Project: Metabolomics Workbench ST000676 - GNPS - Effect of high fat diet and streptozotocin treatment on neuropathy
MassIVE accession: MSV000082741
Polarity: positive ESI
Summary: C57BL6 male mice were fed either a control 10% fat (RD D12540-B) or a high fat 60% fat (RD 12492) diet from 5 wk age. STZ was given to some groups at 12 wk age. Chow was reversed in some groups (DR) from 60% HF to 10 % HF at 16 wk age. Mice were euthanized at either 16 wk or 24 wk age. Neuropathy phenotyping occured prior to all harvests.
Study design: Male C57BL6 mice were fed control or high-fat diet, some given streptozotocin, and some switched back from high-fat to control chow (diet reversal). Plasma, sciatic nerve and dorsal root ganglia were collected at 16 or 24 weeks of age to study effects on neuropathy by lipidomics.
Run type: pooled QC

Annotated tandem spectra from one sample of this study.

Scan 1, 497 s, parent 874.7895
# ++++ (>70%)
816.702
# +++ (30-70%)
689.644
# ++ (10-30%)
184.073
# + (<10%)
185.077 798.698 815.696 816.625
Unassigned.

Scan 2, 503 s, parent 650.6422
# ++++ (>70%)
632.634 [C42H82NO2+ (H2O lost)]
# +++ (30-70%)
264.269 [C18H34N+] 650.645 [C42H84NO3+ precursor]
# ++ (10-30%)
614.622 [C42H80NO+ (2 H2O lost)]
# + (<10%)
252.268 [C17H34N+] 282.279 [C18H36NO+] 368.388 602.627
[M+H]+ of Cer 18:1;O2/24:0, C42H83NO3 (rule-based lipid annotation).

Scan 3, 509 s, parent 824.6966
# ++++ (>70%)
824.697 [C49H94NO8+ precursor]
# ++ (10-30%)
644.630 [C47H80+•]
# + (<10%)
164.010 252.269 [C17H34N+] 264.268 [C18H34N+] 282.281 398.399 [C25H52NO2+] 632.630 [C46H80+•] 641.657 646.642 [C47H82+•] 661.616 [C43H81O4+] 662.644 [C43H84NO3+] 683.587 765.600 765.640 781.568 806.693 822.101
hexosylceramide; HexCer 18:1;O2/25:1; C49H93NO8; [M+H]+.

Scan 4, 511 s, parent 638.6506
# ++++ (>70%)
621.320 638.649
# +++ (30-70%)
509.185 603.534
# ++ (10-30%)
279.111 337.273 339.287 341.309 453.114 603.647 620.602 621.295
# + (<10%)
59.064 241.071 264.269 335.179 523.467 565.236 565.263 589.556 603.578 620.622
Unknown.

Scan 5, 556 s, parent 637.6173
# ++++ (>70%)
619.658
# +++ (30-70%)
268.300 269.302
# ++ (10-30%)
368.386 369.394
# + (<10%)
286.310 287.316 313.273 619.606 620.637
No confident match or formula.

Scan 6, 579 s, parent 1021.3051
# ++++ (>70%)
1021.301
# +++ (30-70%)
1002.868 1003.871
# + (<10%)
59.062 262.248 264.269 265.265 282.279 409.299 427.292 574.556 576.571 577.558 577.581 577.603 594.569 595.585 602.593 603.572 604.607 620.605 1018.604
No confident match or formula.
